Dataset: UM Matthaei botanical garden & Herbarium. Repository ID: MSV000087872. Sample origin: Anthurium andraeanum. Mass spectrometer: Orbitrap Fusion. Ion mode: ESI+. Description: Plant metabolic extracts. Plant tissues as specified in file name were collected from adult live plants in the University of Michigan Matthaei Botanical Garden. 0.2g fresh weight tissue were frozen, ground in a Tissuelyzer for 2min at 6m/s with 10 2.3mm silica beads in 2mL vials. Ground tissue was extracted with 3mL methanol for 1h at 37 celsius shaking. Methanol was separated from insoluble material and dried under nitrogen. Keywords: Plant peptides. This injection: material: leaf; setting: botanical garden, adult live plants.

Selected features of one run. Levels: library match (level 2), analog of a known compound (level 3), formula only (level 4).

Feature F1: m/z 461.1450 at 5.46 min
311.091  999 [C18H15O5+ (loss of C5H10O5)]; 365.102  517 [C21H17O6+ (loss of C2H8O4)]; 341.102  377 [C19H17O6+ (loss of C4H8O4)]; 407.113  304 [C23H19O7+ (loss of 3 H2O)]; 425.123  290 [C23H21O8+ (loss of 2 H2O)]; 395.111  204; 351.123  176 [C21H19O5+ (loss of C2H6O5)]; 389.101  164 [C23H17O6+ (loss of H8O4)];
377.102  62 [C22H17O6+ (loss of CH8O4)]; 337.109  50; 379.115  43; 443.132  41 [C23H23O9+ (loss of H2O)]
Interpretation: Likely formula C23H24O10 ([M+H]+, ion C23H25O10+).

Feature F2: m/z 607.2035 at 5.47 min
341.102  999 [C19H17O6+]; 365.102  711 [C21H17O6+]; 443.133  694 [C23H23O9+ (loss of C6H12O5)]; 311.091  554 [C18H15O5+]; 425.122  469 [C23H21O8+ (loss of C6H14O6)]; 395.112  430 [C22H19O7+]; 407.112  313; 461.146  233;
85.029  101 [C4H5O2+]; 389.102  65; 299.092  63 [C17H15O5+]; 377.102  59; 129.055  51 [C6H9O3+]
Interpretation: [M+H]+ of embinin (C29H34O14); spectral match. OC1C(CO)OC(c2c(OC)cc3oc(-c4ccc(OC)cc4)cc(=O)c3c2O)C(OC2OC(C)C(O)C(O)C2O)C1O Regioisomers cannot be ruled out by MS2. Compound class: Phenylpropanoids and polyketides > Flavonoids.

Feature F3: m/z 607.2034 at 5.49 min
341.102  999 [C19H17O6+]; 365.102  752 [C21H17O6+]; 311.092  606 [C18H15O5+]; 425.123  474 [C23H21O8+ (loss of C6H14O6)]; 443.134  419 [C23H23O9+ (loss of C6H12O5)]; 407.111  322; 395.112  312 [C22H19O7+]; 85.029  191 [C4H5O2+];
461.145  173; 71.050  113 [C4H7O+]; 389.104  90; 299.091  83 [C17H15O5+]; 351.125  60; 365.055  50; 377.101  46; 607.208  42 [C29H35O14+ precursor]
Interpretation: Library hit: embinin; C29H34O14; [M+H]+; COc1ccc(-c2cc(=O)c3c(O)c(C4OC(CO)C(O)C(O)C4OC4OC(C)C(O)C(O)C4O)c(OC)cc3o2)cc1. Stereochemistry is not determined. (Flavonoids)

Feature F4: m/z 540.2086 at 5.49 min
91.055  999 [C7H7+]; 107.049  903 [C7H7O+]; 133.050  741 [C5H9O4+]; 115.039  673 [C5H7O3+]; 97.029  282 [C5H5O2+]; 87.044  259 [C4H7O2+]; 85.029  139 [C4H5O2+]; 69.034  133 [C4H5O+];
191.070  65 [C11H11O3+]; 173.060  57 [C11H9O2+]; 131.049  56 [C9H7O+]; 229.086  48 [C14H13O3+]; 199.952  47; 467.474  45; 122.120  43; 91.892  41
Interpretation: Likely formula C25H30O12 ([M+NH4]+, ion C25H34NO12+). Class: Benzene and substituted derivatives.

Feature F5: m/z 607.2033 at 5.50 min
341.102  999 [C19H17O6+]; 365.102  808 [C21H17O6+]; 311.091  593 [C18H15O5+]; 443.133  461 [C23H23O9+ (loss of C6H12O5)]; 425.123  436 [C23H21O8+ (loss of C6H14O6)]; 395.111  358; 407.113  267; 461.145  171;
85.029  156 [C4H5O2+]; 71.050  124 [C4H7O+]; 299.091  98 [C17H15O5+]; 389.098  69; 129.054  59 [C6H9O3+]; 379.118  57 [C22H19O6+]; 351.122  54 [C21H19O5+]; 377.100  48
Interpretation: Level 2: embinin | C29H34O14 | [M+H]+ | COc1ccc(-c2cc(=O)c3c(O)c(C4OC(CO)C(O)C(O)C4OC4OC(C)C(O)C(O)C4O)c(OC)cc3o2)cc1 No standard was run, so an isomer is possible. (Flavonoids)

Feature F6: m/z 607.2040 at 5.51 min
341.102  999 [C19H17O6+]; 311.091  631 [C18H15O5+]; 365.102  614 [C21H17O6+]; 425.123  370 [C23H21O8+ (loss of C6H14O6)]; 395.113  361 [C22H19O7+]; 443.133  330 [C23H23O9+ (loss of C6H12O5)]; 407.112  260; 85.029  170 [C4H5O2+];
461.146  140; 389.104  126; 71.050  104 [C4H7O+]; 299.094  99; 377.102  50; 129.055  48 [C6H9O3+]; 351.124  41 [C21H19O5+]
Interpretation: Neutral formula C29H34O14 ([M+H]+); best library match embinin, SMILES COc1ccc(-c2cc(=O)c3c(O)c(C4OC(CO)C(O)C(O)C4OC4OC(C)C(O)C(O)C4O)c(OC)cc3o2)cc1. Isomers are not excluded. (Flavonoids)

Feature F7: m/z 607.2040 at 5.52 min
341.102  999 [C19H17O6+]; 365.102  818 [C21H17O6+]; 311.091  667 [C18H15O5+]; 395.112  429 [C22H19O7+]; 443.134  401 [C23H23O9+ (loss of C6H12O5)]; 425.124  380 [C23H21O8+ (loss of C6H14O6)]; 407.113  295; 461.144  199;
85.029  163 [C4H5O2+]; 71.050  140 [C4H7O+]; 299.093  88 [C17H15O5+]; 389.101  65; 129.055  61 [C6H9O3+]; 351.123  54 [C21H19O5+]; 379.120  45
Interpretation: [M+H]+, C29H34O14, COc1ccc(-c2cc(=O)c3c(O)c(C4OC(CO)C(O)C(O)C4OC4OC(C)C(O)C(O)C4O)c(OC)cc3o2)cc1, embinin [level 2] Regioisomers cannot be ruled out by MS2. (Phenylpropanoids and polyketides > Flavonoids)

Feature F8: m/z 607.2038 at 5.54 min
341.102  999 [C19H17O6+]; 365.101  826 [C21H17O6+]; 311.091  630 [C18H15O5+]; 443.134  440 [C23H23O9+ (loss of C6H12O5)]; 425.122  412 [C23H21O8+ (loss of C6H14O6)]; 395.112  366 [C22H19O7+]; 407.112  245; 85.029  105 [C4H5O2+];
461.144  104; 299.092  76 [C17H15O5+]; 389.103  75; 71.050  73 [C4H7O+]; 351.122  70 [C21H19O5+]; 379.115  70; 129.055  63 [C6H9O3+]; 365.143  48;
337.110  45; 278.072  43; 377.103  40
Interpretation: C29H34O14, seen as [M+H]+. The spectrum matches embinin, CC1OC(OC2C(c3c(OC)cc4oc(-c5ccc(OC)cc5)cc(=O)c4c3O)OC(CO)C(O)C2O)C(O)C(O)C1O (MSI level 2). No standard was run, so an isomer is possible. Class: Phenylpropanoids and polyketides > Flavonoids.

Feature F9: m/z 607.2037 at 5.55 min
341.102  999 [C19H17O6+]; 365.102  873 [C21H17O6+]; 311.091  708 [C18H15O5+]; 425.123  470 [C23H21O8+ (loss of C6H14O6)]; 443.132  376; 395.112  370 [C22H19O7+]; 407.113  285; 461.144  197;
85.029  142 [C4H5O2+]; 299.092  136 [C17H15O5+]; 71.050  134 [C4H7O+]; 351.122  101 [C21H19O5+]; 389.104  90; 379.117  80 [C22H19O6+]; 377.105  64; 129.055  59 [C6H9O3+];
324.201  51
Interpretation: C29H34O14, seen as [M+H]+. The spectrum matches embinin, COc1ccc(-c2cc(=O)c3c(O)c(C4OC(CO)C(O)C(O)C4OC4OC(C)C(O)C(O)C4O)c(OC)cc3o2)cc1 (MSI level 2). No standard was run, so an isomer is possible. Class: Phenylpropanoids and polyketides > Flavonoids.

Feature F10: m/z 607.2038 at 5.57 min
341.102  999 [C19H17O6+]; 365.102  751 [C21H17O6+]; 311.091  597 [C18H15O5+]; 425.123  425 [C23H21O8+ (loss of C6H14O6)]; 443.134  366 [C23H23O9+ (loss of C6H12O5)]; 395.112  284 [C22H19O7+]; 407.115  195; 461.149  195;
85.029  153 [C4H5O2+]; 71.050  129 [C4H7O+]; 389.103  98; 299.091  84 [C17H15O5+]; 377.105  53; 535.314  45; 379.121  42; 129.054  41 [C6H9O3+]
Interpretation: [M+H]+ of embinin (C29H34O14); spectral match. OC1C(CO)OC(c2c(OC)cc3oc(-c4ccc(OC)cc4)cc(=O)c3c2O)C(OC2OC(C)C(O)C(O)C2O)C1O Regioisomers cannot be ruled out by MS2. (Phenylpropanoids and polyketides / Flavonoids)

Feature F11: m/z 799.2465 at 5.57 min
207.065  999 [C11H11O4+]; 353.123  354 [C17H21O8+]; 327.086  166 [C18H15O6+]; 351.086  123 [C20H15O6+]; 297.076  116 [C17H13O5+]; 175.039  101 [C10H7O3+]; 447.128  99 [C22H23O10+]; 429.118  98 [C22H21O9+];
381.097  85 [C21H17O7+]; 167.070  76 [C9H11O3+]; 411.107  75 [C22H19O8+]; 393.096  69 [C22H17O7+]; 83.050  54 [C5H7O+]; 111.044  48 [C6H7O2+]
Interpretation: Likely formula C39H42O18 ([M+H]+, ion C39H43O18+). Class: Flavonoids.

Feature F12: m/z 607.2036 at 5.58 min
341.102  999 [C19H17O6+]; 365.102  728 [C21H17O6+]; 311.092  587 [C18H15O5+]; 425.123  475 [C23H21O8+ (loss of C6H14O6)]; 443.133  446 [C23H23O9+ (loss of C6H12O5)]; 407.112  362; 395.113  356 [C22H19O7+]; 461.145  190;
85.029  136 [C4H5O2+]; 71.050  105 [C4H7O+]; 389.101  86; 341.140  77; 299.092  76 [C17H15O5+]; 351.123  54 [C21H19O5+]; 292.194  46; 129.055  44 [C6H9O3+];
267.999  42; 232.952  41
Interpretation: C29H34O14, seen as [M+H]+. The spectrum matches embinin, COc1ccc(-c2cc(=O)c3c(O)c(C4OC(CO)C(O)C(O)C4OC4OC(C)C(O)C(O)C4O)c(OC)cc3o2)cc1 (MSI level 2). A positional isomer or stereoisomer could give the same spectrum. Class: Phenylpropanoids and polyketides > Flavonoids.

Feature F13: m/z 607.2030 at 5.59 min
341.102  999 [C19H17O6+]; 365.102  658 [C21H17O6+]; 311.091  618 [C18H15O5+]; 443.134  422 [C23H23O9+ (loss of C6H12O5)]; 425.124  405 [C23H21O8+ (loss of C6H14O6)]; 407.111  319; 395.112  288 [C22H19O7+]; 461.145  167;
85.029  125 [C4H5O2+]; 71.050  120 [C4H7O+]; 389.101  86; 337.106  52 [C20H17O5+]; 474.069  51; 377.103  48; 299.091  47 [C17H15O5+]; 129.054  47 [C6H9O3+];
72.089  40; 373.077  40
Interpretation: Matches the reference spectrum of embinin. Formula C29H34O14, ion [M+H]+, structure COc1ccc(-c2cc(=O)c3c(O)c(C4OC(CO)C(O)C(O)C4OC4OC(C)C(O)C(O)C4O)c(OC)cc3o2)cc1. Isomers are not excluded. Belongs to Phenylpropanoids and polyketides > Flavonoids.

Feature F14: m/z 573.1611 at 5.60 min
423.107  999 [C23H19O8+ (loss of C5H10O5)]; 477.118  570 [C26H21O9+ (loss of C2H8O4)]; 453.118  432 [C24H21O9+ (loss of C4H8O4)]; 519.128  283 [C28H23O10+ (loss of 3 H2O)]; 537.140  203 [C28H25O11+ (loss of 2 H2O)]; 435.109  151 [C24H19O8+ (loss of C4H10O5)]; 507.130  146 [C27H23O10+ (loss of CH6O3)]; 501.117  125 [C28H21O9+ (loss of H8O4)];
489.121  92; 463.140  84 [C26H23O8+ (loss of C2H6O5)]; 135.044  79 [C8H7O2+]; 555.150  73 [C28H27O12+ (loss of H2O)]; 491.135  54 [C27H23O9+ (loss of CH6O4)]; 423.164  48; 323.056  48 [C18H11O6+]; 337.070  42 [C19H13O6+]
Interpretation: Likely formula C28H28O13 ([M+H]+, ion C28H29O13+).

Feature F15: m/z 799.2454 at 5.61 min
207.065  999 [C11H11O4+]; 353.123  368 [C17H21O8+]; 327.086  168 [C18H15O6+]; 351.086  122 [C20H15O6+]; 447.128  106 [C22H23O10+]; 297.076  98 [C17H13O5+]; 175.039  95 [C10H7O3+]; 411.107  88 [C22H19O8+];
381.096  87 [C21H17O7+]; 429.117  85 [C22H21O9+]; 167.070  74 [C9H11O3+]; 393.095  72; 111.044  51 [C6H7O2+]; 341.102  51 [C19H17O6+]; 83.050  49 [C5H7O+]; 273.111  44 [C16H17O4+];
317.101  40 [C17H17O6+]
Interpretation: Likely formula C39H42O18 ([M+H]+, ion C39H43O18+). Class: Flavonoids.

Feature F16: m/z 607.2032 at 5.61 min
341.102  999 [C19H17O6+]; 365.102  699 [C21H17O6+]; 311.091  609 [C18H15O5+]; 443.134  366 [C23H23O9+ (loss of C6H12O5)]; 425.122  354 [C23H21O8+ (loss of C6H14O6)]; 395.113  340 [C22H19O7+]; 407.113  260; 461.146  178;
85.029  171 [C4H5O2+]; 389.105  107; 71.050  107 [C4H7O+]; 377.103  81; 351.125  75; 299.093  65; 341.140  62; 337.107  56 [C20H17O5+];
566.317  43
Interpretation: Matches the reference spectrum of embinin. Formula C29H34O14, ion [M+H]+, structure COc1ccc(-c2cc(=O)c3c(O)c(C4OC(CO)C(O)C(O)C4OC4OC(C)C(O)C(O)C4O)c(OC)cc3o2)cc1. Regioisomers cannot be ruled out by MS2. Class: Phenylpropanoids and polyketides / Flavonoids.

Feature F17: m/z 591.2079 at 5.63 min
409.128  999 [C23H21O7+ (loss of C6H14O6)]; 341.102  586 [C19H17O6+]; 365.102  569 [C21H17O6+]; 427.139  220 [C23H23O8+ (loss of C6H12O5)]; 391.118  198; 311.091  175 [C18H15O5+]; 445.149  141; 85.029  108 [C4H5O2+];
71.050  79 [C4H7O+]
Interpretation: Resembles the [M+H]+ spectrum of embinin (COc1ccc(-c2cc(=O)c3c(O)c(C4OC(CO)C(O)C(O)C4OC4OC(C)C(O)C(O)C4O)c(OC)cc3o2)cc1, m/z 607.2021); the precursor differs by -O. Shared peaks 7, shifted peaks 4. So [M+H]+ of C29H34O13. Probably one oxygen fewer (a deoxy form); the site is not known. The link is tentative.

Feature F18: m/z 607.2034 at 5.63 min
341.102  999 [C19H17O6+]; 365.102  630 [C21H17O6+]; 311.091  569 [C18H15O5+]; 443.134  411 [C23H23O9+ (loss of C6H12O5)]; 395.113  333 [C22H19O7+]; 425.121  294; 407.114  222; 461.146  165;
85.029  147 [C4H5O2+]; 389.102  109; 71.050  91 [C4H7O+]; 299.091  82 [C17H15O5+]; 341.140  70; 129.055  50 [C6H9O3+]; 406.483  44; 82.871  42
Interpretation: [M+H]+ of embinin (C29H34O14); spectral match. COc1ccc(-c2cc(=O)c3c(O)c(C4OC(CO)C(O)C(O)C4OC4OC(C)C(O)C(O)C4O)c(OC)cc3o2)cc1 Stereochemistry is not determined. Class: Flavonoids.

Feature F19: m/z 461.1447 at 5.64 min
311.091  999 [C18H15O5+ (loss of C5H10O5)]; 365.102  512 [C21H17O6+ (loss of C2H8O4)]; 341.102  422 [C19H17O6+ (loss of C4H8O4)]; 425.123  329 [C23H21O8+ (loss of 2 H2O)]; 407.114  225 [C23H19O7+ (loss of 3 H2O)]; 395.113  187 [C22H19O7+ (loss of CH6O3)]; 389.102  146 [C23H17O6+ (loss of H8O4)]; 351.123  144 [C21H19O5+ (loss of C2H6O5)];
377.102  74 [C22H17O6+ (loss of CH8O4)]; 337.107  72 [C20H17O5+ (loss of C3H8O5)]; 443.133  71 [C23H23O9+ (loss of H2O)]; 379.118  61 [C22H19O6+ (loss of CH6O4)]
Interpretation: Composition C23H25O10+; not identified further.

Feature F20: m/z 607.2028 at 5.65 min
341.102  999 [C19H17O6+]; 365.102  635 [C21H17O6+]; 311.091  521 [C18H15O5+]; 443.134  394 [C23H23O9+ (loss of C6H12O5)]; 425.123  371 [C23H21O8+ (loss of C6H14O6)]; 395.113  311 [C22H19O7+]; 407.109  204; 461.144  168;
85.029  149 [C4H5O2+]; 71.050  96 [C4H7O+]; 299.092  79 [C17H15O5+]; 389.099  72; 351.121  67; 377.099  53; 187.906  48; 129.055  48 [C6H9O3+];
427.066  44; 111.128  42; 82.930  40
Interpretation: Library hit: embinin; C29H34O14; [M+H]+; COc1ccc(-c2cc(=O)c3c(O)c(C4OC(CO)C(O)C(O)C4OC4OC(C)C(O)C(O)C4O)c(OC)cc3o2)cc1. No standard was run, so an isomer is possible. Compound class: Phenylpropanoids and polyketides > Flavonoids.

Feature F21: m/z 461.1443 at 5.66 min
311.091  999 [C18H15O5+ (loss of C5H10O5)]; 365.102  526 [C21H17O6+ (loss of C2H8O4)]; 341.102  378 [C19H17O6+ (loss of C4H8O4)]; 425.123  280 [C23H21O8+ (loss of 2 H2O)]; 407.113  240 [C23H19O7+ (loss of 3 H2O)]; 389.101  147 [C23H17O6+ (loss of H8O4)]; 395.112  142 [C22H19O7+ (loss of CH6O3)]; 351.123  129 [C21H19O5+ (loss of C2H6O5)];
337.107  83 [C20H17O5+ (loss of C3H8O5)]; 377.102  75 [C22H17O6+ (loss of CH8O4)]; 443.131  73; 379.117  54 [C22H19O6+ (loss of CH6O4)]
Interpretation: Composition C23H25O10+; not identified further.

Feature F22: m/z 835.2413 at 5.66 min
483.126  999 [C23H24NaO10+]; 465.116  573 [C23H22NaO9+]; 835.242  374 [C40H44NaO18+ precursor]; 393.094  165 [C20H18NaO7+]; 207.065  106 [C11H11O4+]; 363.084  84 [C19H16NaO6+]; 447.105  82 [C23H20NaO8+]; 333.073  59 [C18H14NaO5+]
Interpretation: Likely formula C40H44O18 ([M+Na]+, ion C40H44NaO18+). Class: Flavonoids.
